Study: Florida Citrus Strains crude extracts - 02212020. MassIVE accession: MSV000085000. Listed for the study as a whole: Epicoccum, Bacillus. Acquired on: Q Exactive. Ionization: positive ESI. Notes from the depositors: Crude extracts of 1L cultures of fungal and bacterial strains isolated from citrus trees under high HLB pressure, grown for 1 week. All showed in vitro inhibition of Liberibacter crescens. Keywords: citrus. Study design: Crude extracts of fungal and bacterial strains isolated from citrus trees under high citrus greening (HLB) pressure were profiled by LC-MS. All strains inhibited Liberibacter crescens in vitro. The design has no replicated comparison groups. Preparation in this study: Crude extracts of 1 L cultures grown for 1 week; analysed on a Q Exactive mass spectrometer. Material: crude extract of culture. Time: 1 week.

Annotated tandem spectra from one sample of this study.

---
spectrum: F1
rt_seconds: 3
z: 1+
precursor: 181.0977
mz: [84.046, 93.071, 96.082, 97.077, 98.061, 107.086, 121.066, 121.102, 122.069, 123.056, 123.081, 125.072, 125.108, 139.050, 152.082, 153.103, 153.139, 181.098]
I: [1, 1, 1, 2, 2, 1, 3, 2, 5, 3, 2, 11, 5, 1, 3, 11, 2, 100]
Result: Composition C9H13N2O2+; not identified further.
Peak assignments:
84.046 C4H6NO+ loss of C5H7NO
93.071 C7H9+ loss of C2H4N2O2
96.082 C6H10N+ loss of C3H3NO2
97.077 C5H9N2+ loss of C4H4O2
98.061 C5H8NO+ loss of C4H5NO
107.086 C8H11+ loss of CH2N2O2
121.066 C8H9O+ loss of CH4N2O
123.056 C6H7N2O+ loss of C3H6O
123.081 C8H11O+ loss of CH2N2O
125.072 C6H9N2O+ loss of C3H4O
125.108 C7H13N2+ loss of C2O2
139.050 C6H7N2O2+ loss of C3H6
153.103 C8H13N2O+ loss of CO
181.098 precursor

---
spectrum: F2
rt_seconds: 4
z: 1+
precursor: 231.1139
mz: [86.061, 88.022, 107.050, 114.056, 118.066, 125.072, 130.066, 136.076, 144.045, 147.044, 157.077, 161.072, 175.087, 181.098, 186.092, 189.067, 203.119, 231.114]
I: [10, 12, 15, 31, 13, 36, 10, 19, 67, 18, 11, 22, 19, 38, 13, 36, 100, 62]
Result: Composition C13H15N2O2+; not identified further.
Peak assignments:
86.061 C4H8NO+
107.050 C7H7O+
114.056 C5H8NO2+
118.066 C8H8N+
125.072 C6H9N2O+
130.066 C9H8N+
136.076 C8H10NO+ loss of C5H5NO
144.045 C9H6NO+ loss of C4H9NO
147.044 C9H7O2+ loss of C4H8N2
157.077 C10H9N2+ loss of C3H6O2
161.072 C9H9N2O+ loss of C4H6O
175.087 C10H11N2O+ loss of C3H4O
181.098 C9H13N2O2+ loss of C4H2
186.092 C12H12NO+ loss of CH3NO
189.067 C10H9N2O2+ loss of C3H6
203.119 C12H15N2O+ loss of CO
231.114 precursor

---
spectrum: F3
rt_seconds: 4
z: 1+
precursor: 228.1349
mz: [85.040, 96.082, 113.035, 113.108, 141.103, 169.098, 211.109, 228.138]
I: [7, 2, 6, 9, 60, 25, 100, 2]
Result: C10H18N3O3+; most likely C10H17N3O3 as [M+H]+. No structure assigned.
Peak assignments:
85.040 C3H5N2O+
113.035 C4H5N2O2+
113.108 C6H13N2+
141.103 C7H13N2O+ loss of C3H5NO2
169.098 C8H13N2O2+ loss of C2H5NO
211.109 C10H15N2O3+ loss of NH3
228.138 precursor
Possible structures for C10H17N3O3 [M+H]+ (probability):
Cordycedipeptide A, CCC(C)C1NC(=O)C(CC(N)=O)NC1=O, p=22%
CC(C)CC1NC(=O)C(CC(N)=O)NC1=O, p=20%
other, p=58%

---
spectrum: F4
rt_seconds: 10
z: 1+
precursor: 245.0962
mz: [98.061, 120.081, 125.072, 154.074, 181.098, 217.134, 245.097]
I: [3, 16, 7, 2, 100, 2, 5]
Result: C10H17N2O3S+; most likely C10H16N2O3S as [M+H]+. No structure assigned.
Peak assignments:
120.081 C8H10N+
125.072 C6H9N2O+
181.098 C9H13N2O2+ loss of CH4OS
245.097 precursor
Possible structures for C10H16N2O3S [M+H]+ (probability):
Cyclo(L-Pro-OMet), C[S+]([O-])CCC1NC(=O)C2CCCN2C1=O, p=36%
other, p=64%

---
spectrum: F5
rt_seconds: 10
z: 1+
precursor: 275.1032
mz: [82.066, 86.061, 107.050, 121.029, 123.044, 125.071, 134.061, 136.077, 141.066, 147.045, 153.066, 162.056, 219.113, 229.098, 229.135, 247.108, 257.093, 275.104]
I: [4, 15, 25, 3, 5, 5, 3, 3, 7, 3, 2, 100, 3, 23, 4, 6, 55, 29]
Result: C14H15N2O4+; most likely C14H14N2O4 as [M+H]+. No structure assigned.
Peak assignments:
86.061 C4H8NO+
107.050 C7H7O+
123.044 C7H7O2+
125.071 C6H9N2O+
141.066 C6H9N2O2+
162.056 C9H8NO2+
229.098 C13H13N2O2+ loss of CH2O2
257.093 C14H13N2O3+ loss of H2O
275.104 precursor
Possible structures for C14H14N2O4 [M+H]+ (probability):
4-[(4-oxo-1H-quinoline-2-carbonyl)amino]butanoic acid, O=C(O)CCCNC(=O)c1cc(=O)c2ccccc2[nH]1, p=13%
O=C1NC(=Cc2ccc(O)cc2)C(=O)N2CC(O)CC12 (in silico), p=4%
other, p=83%

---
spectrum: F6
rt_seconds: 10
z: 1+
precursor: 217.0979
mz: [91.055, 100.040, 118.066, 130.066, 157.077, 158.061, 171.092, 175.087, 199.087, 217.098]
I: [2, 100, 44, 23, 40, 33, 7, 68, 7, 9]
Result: C12H13N2O2+; most likely C12H12N2O2 as [M+H]+. No structure assigned. Likely class: Indoles and derivatives.
Peak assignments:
100.040 C4H6NO2+
118.066 C8H8N+ loss of C4H5NO2
130.066 C9H8N+ loss of C3H5NO2
157.077 C10H9N2+ loss of C2H4O2
158.061 C10H8NO+ loss of C2H5NO
171.092 C11H11N2+ loss of CH2O2
175.087 C10H11N2O+ loss of C2H2O
199.087 C12H11N2O+ loss of H2O
217.098 precursor
Possible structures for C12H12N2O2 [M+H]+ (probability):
N-Acetyl-beta-oxotryptamine, CC(=O)NCC(=O)c1c[nH]c2ccccc12, p=41%
N-[(1S)-1-(1H-indol-3-yl)-2-oxoethyl]acetamide, CC(=O)NC(C=O)c1c[nH]c2ccccc12, p=4%
other, p=55%

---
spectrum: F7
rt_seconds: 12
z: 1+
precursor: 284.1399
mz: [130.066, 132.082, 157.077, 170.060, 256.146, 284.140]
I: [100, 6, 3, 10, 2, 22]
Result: [M+H]+ of cyclo(L-Trp-L-Pro) (C16H17N3O2); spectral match. c1ccc2[nH]cc(CC3NC(=O)C4CCCN4C3=O)c2c1 No standard was run, so an isomer is possible.
Peak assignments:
130.066 C9H8N+ indolylmethyl (quinolinium)
132.082 C9H10N+ (*Cc1c[nH]c2ccccc12)
170.060 C11H8NO+
284.140 precursor

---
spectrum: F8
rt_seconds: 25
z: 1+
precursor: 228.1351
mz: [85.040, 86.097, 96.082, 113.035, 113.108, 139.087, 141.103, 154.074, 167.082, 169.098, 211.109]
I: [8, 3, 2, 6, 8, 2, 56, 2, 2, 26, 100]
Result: C10H18N3O3+; most likely C10H17N3O3 as [M+H]+. No structure assigned. Likely class: Carboxylic acids and derivatives.
Peak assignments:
85.040 C3H5N2O+
113.035 C4H5N2O2+
113.108 C6H13N2+
141.103 C7H13N2O+ loss of C3H5NO2
169.098 C8H13N2O2+ loss of C2H5NO
211.109 C10H15N2O3+ loss of NH3
Possible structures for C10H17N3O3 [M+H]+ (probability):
Cordycedipeptide A, CCC(C)C1NC(=O)C(CC(N)=O)NC1=O, p=22%
CC(C)CC1NC(=O)C(CC(N)=O)NC1=O, p=20%
other, p=58%

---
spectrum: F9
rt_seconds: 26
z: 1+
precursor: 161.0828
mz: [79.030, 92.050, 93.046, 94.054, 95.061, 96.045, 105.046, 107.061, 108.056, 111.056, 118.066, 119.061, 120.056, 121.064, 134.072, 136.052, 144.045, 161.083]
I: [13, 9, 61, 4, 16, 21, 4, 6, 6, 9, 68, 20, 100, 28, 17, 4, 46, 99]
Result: Composition C8H9N4+; not identified further.
Peak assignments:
79.030 C4H3N2+ loss of C4H6N2
92.050 C6H6N+ loss of C2H3N3
93.046 C5H5N2+ loss of C3H4N2
95.061 C5H7N2+ loss of C3H2N2
107.061 C6H7N2+ loss of C2H2N2
108.056 C5H6N3+ loss of C3H3N
119.061 C7H7N2+ loss of CH2N2
120.056 C6H6N3+ loss of C2H3N
121.064 C6H7N3+•
134.072 C7H8N3+ loss of HCN
161.083 precursor

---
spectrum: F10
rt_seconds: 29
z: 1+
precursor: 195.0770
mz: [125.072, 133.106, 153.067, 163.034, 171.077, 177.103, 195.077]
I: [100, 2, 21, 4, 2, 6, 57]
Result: Composition C9H11N2O3+; not identified further.
Peak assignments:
125.072 C6H9N2O+ loss of C3H2O2
153.067 C7H9N2O2+ loss of C2H2O
195.077 precursor

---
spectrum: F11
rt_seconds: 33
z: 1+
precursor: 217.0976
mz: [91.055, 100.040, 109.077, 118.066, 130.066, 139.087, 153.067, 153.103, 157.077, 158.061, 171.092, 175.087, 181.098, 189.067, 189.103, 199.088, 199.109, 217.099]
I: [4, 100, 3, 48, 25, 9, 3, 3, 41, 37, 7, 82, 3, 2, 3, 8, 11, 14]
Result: Composition C12H13N2O2+; not identified further.
Peak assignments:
100.040 C4H6NO2+
118.066 C8H8N+ loss of C4H5NO2
130.066 C9H8N+ loss of C3H5NO2
157.077 C10H9N2+ loss of C2H4O2
158.061 C10H8NO+ loss of C2H5NO
171.092 C11H11N2+ loss of CH2O2
175.087 C10H11N2O+ loss of C2H2O
199.088 C12H11N2O+ loss of H2O
217.099 precursor

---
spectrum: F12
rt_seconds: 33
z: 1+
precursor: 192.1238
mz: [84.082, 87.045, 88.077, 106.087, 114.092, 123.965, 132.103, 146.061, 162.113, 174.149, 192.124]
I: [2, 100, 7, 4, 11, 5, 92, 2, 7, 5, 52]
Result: Composition C8H18NO4+; not identified further. Likely class: Carboxylic acids and derivatives.
Peak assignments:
87.045 C4H7O2+
88.077 C4H10NO+
106.087 C4H12NO2+ loss of C4H6O2
114.092 C6H12NO+ loss of C2H6O3
132.103 C6H14NO2+ loss of C2H4O2
162.113 C7H16NO3+ loss of CH2O
192.124 precursor

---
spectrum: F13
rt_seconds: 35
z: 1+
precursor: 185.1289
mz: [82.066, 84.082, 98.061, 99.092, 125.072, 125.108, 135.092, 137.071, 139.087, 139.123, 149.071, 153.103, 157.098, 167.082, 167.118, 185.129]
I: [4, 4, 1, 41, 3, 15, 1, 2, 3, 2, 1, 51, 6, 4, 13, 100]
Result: Composition C9H17N2O2+; not identified further.
Peak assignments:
82.066 C5H8N+
84.082 C5H10N+
99.092 C5H11N2+ loss of C4H6O2
125.072 C6H9N2O+ loss of C3H8O
125.108 C7H13N2+ loss of C2H4O2
137.071 C7H9N2O+ loss of C2H8O
139.087 C7H11N2O+ loss of C2H6O
153.103 C8H13N2O+ loss of CH4O
157.098 C7H13N2O2+ loss of C2H4
167.118 C9H15N2O+ loss of H2O
185.129 precursor

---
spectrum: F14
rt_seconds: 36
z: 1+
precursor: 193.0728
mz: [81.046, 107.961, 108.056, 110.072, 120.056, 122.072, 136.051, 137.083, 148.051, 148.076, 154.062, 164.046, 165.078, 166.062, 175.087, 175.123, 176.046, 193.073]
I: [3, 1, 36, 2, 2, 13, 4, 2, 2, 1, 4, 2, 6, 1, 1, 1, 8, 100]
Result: C8H9N4O2+; most likely C8H8N4O2 as [M+H]+. No structure assigned.
Peak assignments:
81.046 C4H5N2+
108.056 C5H6N3+ loss of C3H3NO2
110.072 C5H8N3+ loss of C3HNO2
120.056 C6H6N3+ loss of C2H3NO2
122.072 C6H8N3+ loss of C2HNO2
136.051 C6H6N3O+ loss of C2H3NO
137.083 C6H9N4+ loss of C2O2
148.051 C7H6N3O+ loss of CH3NO
154.062 C6H8N3O2+ loss of C2HN
164.046 C7H6N3O2+ loss of CH3N
165.078 C7H9N4O+ loss of CO
176.046 C8H6N3O2+ loss of NH3
193.073 precursor

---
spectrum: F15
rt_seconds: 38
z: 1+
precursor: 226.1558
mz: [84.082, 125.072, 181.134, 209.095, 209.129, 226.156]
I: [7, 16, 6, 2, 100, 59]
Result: C11H20N3O2+; most likely C11H19N3O2 as [M+H]+. No structure assigned. Likely class: Carboxylic acids and derivatives.
Peak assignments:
84.082 C5H10N+
125.072 C6H9N2O+
181.134 C10H17N2O+ loss of CH3NO
209.129 C11H17N2O2+ loss of NH3
226.156 precursor
Possible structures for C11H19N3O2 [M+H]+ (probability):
NCCCCC1NC(=O)C2CCCN2C1=O, p=40%
other, p=60%

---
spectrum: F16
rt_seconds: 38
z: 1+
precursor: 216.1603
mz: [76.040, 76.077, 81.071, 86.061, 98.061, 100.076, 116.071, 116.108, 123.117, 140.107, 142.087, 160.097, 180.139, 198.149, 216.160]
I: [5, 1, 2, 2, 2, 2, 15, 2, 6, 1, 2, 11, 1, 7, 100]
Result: C11H22NO3+; most likely C11H21NO3 as [M+H]+. No structure assigned.
Peak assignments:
76.040 C2H6NO2+
76.077 C3H10NO+
81.071 C6H9+
86.061 C4H8NO+
98.061 C5H8NO+
100.076 C5H10NO+
116.071 C5H10NO2+
116.108 C6H14NO+
123.117 C9H15+ loss of C2H7NO3
140.107 C8H14NO+ loss of C3H8O2
142.087 C7H12NO2+ loss of C4H10O
160.097 C7H14NO3+ loss of C4H8
180.139 C11H18NO+ loss of 2 H2O
198.149 C11H20NO2+ loss of H2O
216.160 precursor
Possible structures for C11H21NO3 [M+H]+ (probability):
2-(4-hydroxy-2,2,6,6-tetramethylpiperidin-1-yl)acetic acid, CC1(C)CC(O)CC(C)(C)N1CC(=O)O (in silico), p=15%
other, p=85%

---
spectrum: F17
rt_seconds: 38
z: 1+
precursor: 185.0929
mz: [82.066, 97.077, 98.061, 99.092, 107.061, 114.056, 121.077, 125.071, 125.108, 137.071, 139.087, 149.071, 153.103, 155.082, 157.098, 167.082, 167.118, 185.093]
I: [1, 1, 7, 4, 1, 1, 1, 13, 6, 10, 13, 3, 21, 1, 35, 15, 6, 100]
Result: Composition C8H13N2O3+; not identified further.
Peak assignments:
98.061 C5H8NO+ loss of C3H5NO2
99.092 C5H11N2+ loss of C3H2O3
125.071 C6H9N2O+ loss of C2H4O2
137.071 C7H9N2O+ loss of CH4O2
139.087 C7H11N2O+ loss of CH2O2
149.071 C8H9N2O+ loss of 2 H2O
157.098 C7H13N2O2+ loss of CO
167.082 C8H11N2O2+ loss of H2O
185.093 precursor

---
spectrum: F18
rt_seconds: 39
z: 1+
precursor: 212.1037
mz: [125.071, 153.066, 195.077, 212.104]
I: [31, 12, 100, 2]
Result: C9H14N3O3+; most likely C9H13N3O3 as [M+H]+. No structure assigned.
Peak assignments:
125.071 C6H9N2O+ loss of C3H5NO2
153.066 C7H9N2O2+ loss of C2H5NO
195.077 C9H11N2O3+ loss of NH3
212.104 precursor
Possible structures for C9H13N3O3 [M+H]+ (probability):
NC(=O)CC1NC(=O)C2CCCN2C1=O (in silico), p=21%
other, p=79%

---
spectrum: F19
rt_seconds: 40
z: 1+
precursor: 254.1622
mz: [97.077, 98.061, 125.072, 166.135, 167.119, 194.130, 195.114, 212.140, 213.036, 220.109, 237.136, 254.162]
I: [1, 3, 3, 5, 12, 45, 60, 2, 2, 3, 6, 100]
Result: Composition C11H20N5O2+; not identified further. Likely class: Carboxylic acids and derivatives.
Peak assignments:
98.061 C5H8NO+
125.072 C6H9N2O+
166.135 C9H16N3+ loss of C2H4N2O2
167.119 C9H15N2O+ loss of C2H5N3O
194.130 C10H16N3O+ loss of CH4N2O
195.114 C10H15N2O2+ loss of CH5N3
237.136 C11H17N4O2+ loss of NH3
254.162 precursor

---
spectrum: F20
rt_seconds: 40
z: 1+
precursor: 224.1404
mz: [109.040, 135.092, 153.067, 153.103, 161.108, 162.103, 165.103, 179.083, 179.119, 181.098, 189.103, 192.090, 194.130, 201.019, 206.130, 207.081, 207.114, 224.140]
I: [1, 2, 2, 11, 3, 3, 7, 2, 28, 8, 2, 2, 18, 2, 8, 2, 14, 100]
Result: C11H18N3O2+; most likely C11H17N3O2 as [M+H]+. No structure assigned.
Peak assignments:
109.040 C5H5N2O+
135.092 C8H11N2+ loss of C3H7NO2
153.067 C7H9N2O2+ loss of C4H9N
153.103 C8H13N2O+ loss of C3H5NO
161.108 C10H13N2+ loss of CH5NO2
162.103 C9H12N3+ loss of C2H6O2
165.103 C9H13N2O+ loss of C2H5NO
179.083 C9H11N2O2+ loss of C2H7N
179.119 C10H15N2O+ loss of CH3NO
181.098 C9H13N2O2+ loss of C2H5N
189.103 C11H13N2O+ loss of H2O + NH3
194.130 C10H16N3O+ loss of CH2O
206.130 C11H16N3O+ loss of H2O
207.114 C11H15N2O2+ loss of NH3
224.140 precursor

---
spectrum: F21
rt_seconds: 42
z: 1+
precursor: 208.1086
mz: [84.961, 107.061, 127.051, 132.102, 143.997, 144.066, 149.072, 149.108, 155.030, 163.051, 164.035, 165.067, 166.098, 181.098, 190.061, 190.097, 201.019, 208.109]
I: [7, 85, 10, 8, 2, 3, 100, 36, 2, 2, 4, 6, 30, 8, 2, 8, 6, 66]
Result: Composition C10H14N3O2+; not identified further.
Peak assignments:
107.061 C6H7N2+
127.051 C5H7N2O2+ loss of C5H7N
149.072 C8H9N2O+ loss of C2H5NO
149.108 C9H13N2+ loss of CHNO2
165.067 C8H9N2O2+ loss of C2H5N
166.098 C8H12N3O+ loss of C2H2O
181.098 C9H13N2O2+ loss of HCN
208.109 precursor

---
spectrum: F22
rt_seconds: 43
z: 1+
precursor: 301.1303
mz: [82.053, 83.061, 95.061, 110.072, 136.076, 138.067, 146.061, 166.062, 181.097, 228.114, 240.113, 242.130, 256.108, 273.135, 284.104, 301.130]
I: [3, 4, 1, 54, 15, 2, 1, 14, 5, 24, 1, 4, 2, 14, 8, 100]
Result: C15H17N4O3+; most likely C15H16N4O3 as [M+H]+. No structure assigned.
Peak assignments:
83.061 C4H7N2+
110.072 C5H8N3+
136.076 C8H10NO+
166.062 C7H8N3O2+
181.097 C9H13N2O2+
228.114 C13H14N3O+ loss of C2H3NO2
242.130 C14H16N3O+ loss of CHNO2
273.135 C14H17N4O2+ loss of CO
284.104 C15H14N3O3+ loss of NH3
301.130 precursor
Possible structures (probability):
O=C1NC(Cc2cnc[nH]2)C(=O)NC1Cc1ccc(O)cc1 as [M+H]+ (in silico), p=19%
YH dipeptide, NC(Cc1ccc(O)cc1)C(=O)NC(Cc1cnc[nH]1)C(=O)O as [M+H-H2O]+, p=5%
other, p=76%

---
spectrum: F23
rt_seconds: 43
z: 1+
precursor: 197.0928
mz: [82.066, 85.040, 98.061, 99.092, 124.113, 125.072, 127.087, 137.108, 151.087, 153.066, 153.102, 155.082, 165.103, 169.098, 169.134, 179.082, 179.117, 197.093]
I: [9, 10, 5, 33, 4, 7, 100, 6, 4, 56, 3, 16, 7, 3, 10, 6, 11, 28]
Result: Composition C9H13N2O3+; not identified further.
Peak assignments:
82.066 C5H8N+
85.040 C3H5N2O+
98.061 C5H8NO+ loss of C4H5NO2
99.092 C5H11N2+ loss of C4H2O3
125.072 C6H9N2O+ loss of C3H4O2
127.087 C6H11N2O+ loss of C3H2O2
151.087 C8H11N2O+ loss of CH2O2
153.066 C7H9N2O2+ loss of C2H4O
155.082 C7H11N2O2+ loss of C2H2O
179.082 C9H11N2O2+ loss of H2O
197.093 precursor

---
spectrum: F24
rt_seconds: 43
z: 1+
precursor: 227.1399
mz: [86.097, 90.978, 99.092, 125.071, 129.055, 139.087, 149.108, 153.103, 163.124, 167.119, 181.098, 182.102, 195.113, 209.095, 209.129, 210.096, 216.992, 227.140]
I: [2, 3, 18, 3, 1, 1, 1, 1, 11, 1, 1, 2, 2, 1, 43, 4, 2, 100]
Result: C11H19N2O3+; most likely C11H18N2O3 as [M+H]+. No structure assigned.
Peak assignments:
86.097 C5H12N+
99.092 C5H11N2+
125.071 C6H9N2O+
163.124 C10H15N2+ loss of CH2O2 + H2O
195.113 C10H15N2O2+ loss of CH4O
209.129 C11H17N2O2+ loss of H2O
227.140 precursor

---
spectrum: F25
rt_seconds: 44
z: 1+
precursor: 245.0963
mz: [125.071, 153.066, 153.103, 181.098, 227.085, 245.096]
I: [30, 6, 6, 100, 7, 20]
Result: C10H17N2O3S+; most likely C10H16N2O3S as [M+H]+. No structure assigned. Likely class: Carboxylic acids and derivatives.
Peak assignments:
125.071 C6H9N2O+
153.066 C7H9N2O2+ loss of C3H8OS
153.103 C8H13N2O+ loss of C2H4O2S
181.098 C9H13N2O2+ loss of CH4OS
227.085 C10H15N2O2S+ loss of H2O
245.096 precursor
Possible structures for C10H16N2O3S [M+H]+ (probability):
Cyclo(L-Pro-OMet), C[S+]([O-])CCC1NC(=O)C2CCCN2C1=O, p=37%
other, p=63%

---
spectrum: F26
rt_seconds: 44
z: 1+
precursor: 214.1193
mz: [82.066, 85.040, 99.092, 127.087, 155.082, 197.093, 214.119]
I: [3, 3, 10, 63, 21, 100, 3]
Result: C9H16N3O3+; most likely C9H15N3O3 as [M+H]+. No structure assigned.
Peak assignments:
99.092 C5H11N2+
127.087 C6H11N2O+ loss of C3H5NO2
155.082 C7H11N2O2+ loss of C2H5NO
197.093 C9H13N2O3+ loss of NH3
214.119 precursor
Possible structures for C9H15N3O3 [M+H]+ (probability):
2-[(2S,5S)-3,6-dioxo-5-propan-2-ylpiperazin-2-yl]acetamide, CC(C)C1NC(=O)C(CC(N)=O)NC1=O (in silico), p=21%
other, p=79%

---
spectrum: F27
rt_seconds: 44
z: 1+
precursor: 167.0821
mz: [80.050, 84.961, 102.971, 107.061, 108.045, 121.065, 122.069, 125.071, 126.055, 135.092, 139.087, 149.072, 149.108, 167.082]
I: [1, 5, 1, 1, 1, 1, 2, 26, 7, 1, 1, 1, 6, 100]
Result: C8H11N2O2+; most likely C8H10N2O2 as [M+H]+. No structure assigned.
Peak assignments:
108.045 C6H6NO+ loss of C2H5NO
125.071 C6H9N2O+ loss of C2H2O
126.055 C6H8NO2+ loss of C2H3N
167.082 precursor
Possible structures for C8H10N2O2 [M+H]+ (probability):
N-(5-methyl-6-oxo-1H-pyridin-3-yl)acetamide, CC(=O)Nc1c[nH]c(=O)c(C)c1, p=45%
N-(4-methyl-6-oxo-1H-pyridin-3-yl)acetamide, CC(=O)Nc1c[nH]c(=O)cc1C, p=4%
other, p=51%

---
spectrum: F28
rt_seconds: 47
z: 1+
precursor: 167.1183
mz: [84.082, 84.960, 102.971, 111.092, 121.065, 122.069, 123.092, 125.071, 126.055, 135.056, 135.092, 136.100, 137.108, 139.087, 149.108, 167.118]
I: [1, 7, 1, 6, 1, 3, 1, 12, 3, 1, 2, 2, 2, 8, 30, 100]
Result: C9H15N2O+; most likely C9H14N2O as [M+H]+. No structure assigned.
Peak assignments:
111.092 C6H11N2+ loss of C3H4O
123.092 C7H11N2+ loss of C2H4O
125.071 C6H9N2O+ loss of C3H6
135.092 C8H11N2+ loss of CH4O
137.108 C8H13N2+ loss of CH2O
139.087 C7H11N2O+ loss of C2H4
149.108 C9H13N2+ loss of H2O
167.118 precursor

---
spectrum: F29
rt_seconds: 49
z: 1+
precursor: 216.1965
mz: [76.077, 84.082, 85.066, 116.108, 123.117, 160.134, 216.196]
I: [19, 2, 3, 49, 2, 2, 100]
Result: Composition C12H26NO2+; not identified further.
Peak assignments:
76.077 C3H10NO+
84.082 C5H10N+
85.066 C5H9O+
116.108 C6H14NO+
216.196 precursor
